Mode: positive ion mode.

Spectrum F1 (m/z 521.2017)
(521.1995,0.122) = C26H33O11+ precursor
(341.1398,0.039)
(311.1260,0.069)
(297.1127,0.034)
(279.1032,0.031)
(163.0753,0.535) = C10H11O2+
(161.0596,0.216) = C10H9O2+
(137.0597,0.049) = C8H9O2+
(133.0653,0.041) = C9H9O+
(131.0492,1.000) = C9H7O+
(103.0547,0.041) = C8H7+
Call: Composition C26H33O11+; not identified further. Estimated probability 1.00. Elutes at 3.6 min.

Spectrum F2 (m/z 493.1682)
(493.1679,1.000) = C22H30NaO11+ precursor
(445.1471,0.013) = C21H26NaO9+
(437.9258,0.007)
(373.0629,0.007)
(337.0038,0.008)
(267.0846,0.017) = C11H16NaO6+
(266.0756,0.106) = C11H15NaO6+•
(249.0726,0.014) = C11H14NaO5+
(205.0471,0.168) = C9H10NaO4+
(83.9593,0.006)
(64.0766,0.006)
Call: Likely formula C22H30O11 ([M+Na]+, ion C22H30NaO11+). Estimated probability 0.98. Elutes at 3.5 min.
Structure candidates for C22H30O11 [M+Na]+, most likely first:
  COc1cc(C(O)C(CO)Oc2c(OC)cc(C(O)C(O)CO)cc2OC)cc(OC)c1O (in silico) 18%
  none of these 82%

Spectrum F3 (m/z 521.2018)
(373.7657,0.025)
(335.0757,0.070) = C16H15O8+
(335.0364,0.031)
(163.0752,0.524) = C10H11O2+
(161.0596,0.186) = C10H9O2+
(137.0596,0.064) = C8H9O2+
(133.0648,0.024)
(131.0492,1.000) = C9H7O+
(103.0548,0.039)
(82.9143,0.021)
Call: Composition C26H33O11+; not identified further. Estimated probability 1.00. Elutes at 3.4 min.

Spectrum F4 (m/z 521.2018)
(521.2034,0.082) = C26H33O11+ precursor
(311.1276,0.038)
(163.0753,0.503) = C10H11O2+
(161.0597,0.238) = C10H9O2+
(137.0601,0.033)
(131.0492,1.000) = C9H7O+
(103.0546,0.042) = C8H7+
Call: Composition C26H33O11+; not identified further. Estimated probability 1.00. Elutes at 3.6 min.

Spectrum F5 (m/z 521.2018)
(521.2004,0.077) = C26H33O11+ precursor
(187.0762,0.022)
(163.0753,0.500) = C10H11O2+
(161.0597,0.227) = C10H9O2+
(137.0595,0.037)
(133.0649,0.024)
(131.0492,1.000) = C9H7O+
(103.0546,0.046) = C8H7+
Call: Composition C26H33O11+; not identified further. Estimated probability 1.00. Elutes at 3.5 min.

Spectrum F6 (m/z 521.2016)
(521.2002,0.104) = C26H33O11+ precursor
(341.1361,0.020)
(335.1374,0.033)
(335.1000,0.025)
(311.1278,0.055) = C19H19O4+
(297.1125,0.026)
(279.1009,0.027)
(187.0752,0.031)
(179.0701,0.021)
(163.0752,0.494) = C10H11O2+
(161.0597,0.227) = C10H9O2+
(137.0596,0.052) = C8H9O2+
(133.0647,0.029)
(131.0492,1.000) = C9H7O+
(103.0544,0.039)
(82.9241,0.020)
Call: Composition C26H33O11+; not identified further. Estimated probability 1.00. Elutes at 3.6 min.

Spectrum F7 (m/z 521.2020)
(521.2004,0.071) = C26H33O11+ precursor
(371.0282,0.021)
(291.1003,0.022)
(187.0756,0.029)
(163.0753,0.487) = C10H11O2+
(161.0596,0.204) = C10H9O2+
(137.0595,0.044) = C8H9O2+
(133.0648,0.025)
(131.0492,1.000) = C9H7O+
(103.0547,0.053) = C8H7+
Call: Composition C26H33O11+; not identified further. Estimated probability 1.00. Elutes at 3.5 min.

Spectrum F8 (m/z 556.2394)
(341.1379,0.174)
(335.1851,0.082) = C19H27O5+
(335.1230,0.220) = C13H21NO9+•
(335.0859,0.138) = C12H17NO10+•
(329.1371,0.071) = C19H21O5+
(323.1274,0.079)
(311.1272,0.289)
(309.1128,0.100)
(291.1046,0.084)
(279.1011,0.077) = C18H15O3+
(235.0969,0.098) = C13H15O4+
(205.0859,0.282) = C12H13O3+
(193.0861,0.126) = C11H13O3+
(187.0752,0.201) = C12H11O2+
(179.0699,0.572) = C10H11O3+
(175.0757,0.382) = C11H11O2+
(163.0752,0.817) = C10H11O2+
(162.0675,0.085)
(161.0598,0.832) = C10H9O2+
(151.0757,0.352) = C9H11O2+
(147.0441,0.184) = C9H7O2+
(139.1413,0.057)
(137.0598,1.000) = C8H9O2+
(131.0492,0.565) = C9H7O+
(119.0493,0.191) = C8H7O+
(118.8906,0.062)
Call: Composition C26H38NO12+; not identified further. Estimated probability 1.00. Elutes at 3.7 min.

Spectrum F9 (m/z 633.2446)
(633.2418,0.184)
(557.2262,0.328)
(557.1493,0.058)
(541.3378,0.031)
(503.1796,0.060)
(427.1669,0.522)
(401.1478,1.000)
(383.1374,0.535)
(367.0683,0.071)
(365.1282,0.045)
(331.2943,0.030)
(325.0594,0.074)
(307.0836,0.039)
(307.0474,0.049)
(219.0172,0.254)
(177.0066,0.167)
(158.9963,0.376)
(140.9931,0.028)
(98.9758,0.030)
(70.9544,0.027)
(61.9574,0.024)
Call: No confident match or formula. Elutes at 3.6 min.

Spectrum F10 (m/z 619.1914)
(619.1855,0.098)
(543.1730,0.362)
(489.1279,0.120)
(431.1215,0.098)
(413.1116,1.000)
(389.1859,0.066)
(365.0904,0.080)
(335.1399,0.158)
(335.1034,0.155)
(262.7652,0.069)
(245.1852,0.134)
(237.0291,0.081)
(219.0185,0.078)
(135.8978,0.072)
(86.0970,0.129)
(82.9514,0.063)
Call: Unassigned. Elutes at 3.6 min.

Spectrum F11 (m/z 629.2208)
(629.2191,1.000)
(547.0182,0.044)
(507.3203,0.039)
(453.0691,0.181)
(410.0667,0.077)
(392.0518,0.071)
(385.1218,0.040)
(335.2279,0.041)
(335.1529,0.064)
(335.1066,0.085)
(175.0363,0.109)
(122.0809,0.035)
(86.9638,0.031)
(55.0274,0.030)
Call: Unknown. Elutes at 3.7 min.

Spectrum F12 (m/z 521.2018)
(521.2023,0.042) = C26H33O11+ precursor
(163.0753,0.502) = C10H11O2+
(161.0595,0.230) = C10H9O2+
(137.0598,0.050) = C8H9O2+
(133.0650,0.030)
(131.0492,1.000) = C9H7O+
(103.0548,0.041) = C8H7+
Call: Composition C26H33O11+; not identified further. Estimated probability 1.00. Elutes at 3.5 min.

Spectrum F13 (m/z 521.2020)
(521.1982,0.053) = C26H33O11+ precursor
(475.1263,0.021)
(335.1745,0.022)
(335.1212,0.049)
(163.0753,0.517) = C10H11O2+
(161.0598,0.228) = C10H9O2+
(137.0596,0.054) = C8H9O2+
(133.0651,0.035)
(131.0492,1.000) = C9H7O+
(103.0547,0.054) = C8H7+
Call: Composition C26H33O11+; not identified further. Estimated probability 1.00. Elutes at 3.5 min.

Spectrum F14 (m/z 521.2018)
(335.1467,0.055)
(335.1062,0.050)
(267.2261,0.022)
(163.0753,0.503) = C10H11O2+
(161.0596,0.200) = C10H9O2+
(137.0599,0.045) = C8H9O2+
(133.0650,0.044) = C9H9O+
(131.0492,1.000) = C9H7O+
(103.0546,0.049) = C8H7+
Call: Composition C26H33O11+; not identified further. Estimated probability 1.00. Elutes at 3.4 min.

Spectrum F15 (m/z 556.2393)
(519.9648,0.082)
(424.0368,0.081)
(401.4466,0.066)
(341.1383,0.222)
(335.1941,0.293)
(335.1555,0.078)
(329.1385,0.082) = C19H21O5+
(323.1292,0.083)
(311.1274,0.314)
(309.1120,0.084)
(291.1015,0.121) = C19H15O3+
(279.1003,0.119)
(235.0968,0.080) = C13H15O4+
(205.0861,0.221) = C12H13O3+
(187.0756,0.207) = C12H11O2+
(179.0708,0.360) = C10H11O3+
(175.0749,0.255) = C11H11O2+
(163.0753,0.895) = C10H11O2+
(161.0594,1.000) = C10H9O2+
(151.0758,0.215) = C9H11O2+
(147.0440,0.127) = C9H7O2+
(137.0597,0.791) = C8H9O2+
(133.0649,0.076) = C9H9O+
(131.0490,0.727) = C9H7O+
(119.0494,0.115) = C8H7O+
Call: Composition C26H38NO12+; not identified further. Estimated probability 1.00. Elutes at 3.3 min.

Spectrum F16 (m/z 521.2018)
(521.1952,0.064)
(335.1555,0.026)
(335.1209,0.029)
(311.1270,0.026)
(187.0759,0.025)
(175.0763,0.024)
(163.0753,0.439) = C10H11O2+
(161.0598,0.226) = C10H9O2+
(137.0597,0.051) = C8H9O2+
(133.0650,0.031)
(131.0492,1.000) = C9H7O+
(103.0547,0.053) = C8H7+
Call: Composition C26H33O11+; not identified further. Estimated probability 1.00. Elutes at 3.6 min.

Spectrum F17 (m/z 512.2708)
(491.7394,0.034)
(477.7061,0.035)
(335.2161,0.032)
(335.1413,0.115)
(335.1012,0.053)
(297.1685,0.201)
(163.0601,0.094) = C6H11O5+
(153.1274,1.000) = C10H17O+
(145.0495,0.169) = C6H9O4+
(135.1169,0.655) = C10H15+
(127.0393,0.088) = C6H7O3+
(109.1014,0.250) = C8H13+
(97.0286,0.052) = C5H5O2+
(93.0702,0.217) = C7H9+
(85.0290,0.161) = C4H5O2+
(54.9041,0.022)
Call: Likely formula C22H38O12 ([M+NH4]+, ion C22H42NO12+). Likely class: Prenol lipids. Estimated probability 0.99. Elutes at 3.4 min.

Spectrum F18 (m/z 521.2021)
(521.2063,0.071) = C26H33O11+ precursor
(335.1447,0.024)
(335.1057,0.038)
(187.0749,0.029)
(163.0753,0.516) = C10H11O2+
(161.0598,0.207) = C10H9O2+
(137.0597,0.045) = C8H9O2+
(133.0649,0.039)
(131.0492,1.000) = C9H7O+
(103.0547,0.042) = C8H7+
(82.9129,0.029)
Call: Composition C26H33O11+; not identified further. Estimated probability 1.00. Elutes at 3.5 min.

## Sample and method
Organism: Symphyotrichum dumosum
MS platform: Orbitrap Fusion
Study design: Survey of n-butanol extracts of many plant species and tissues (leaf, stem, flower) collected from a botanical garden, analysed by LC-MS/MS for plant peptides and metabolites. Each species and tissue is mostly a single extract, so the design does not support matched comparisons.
Material: leaf
Setting: botanical garden, adult live plants
Data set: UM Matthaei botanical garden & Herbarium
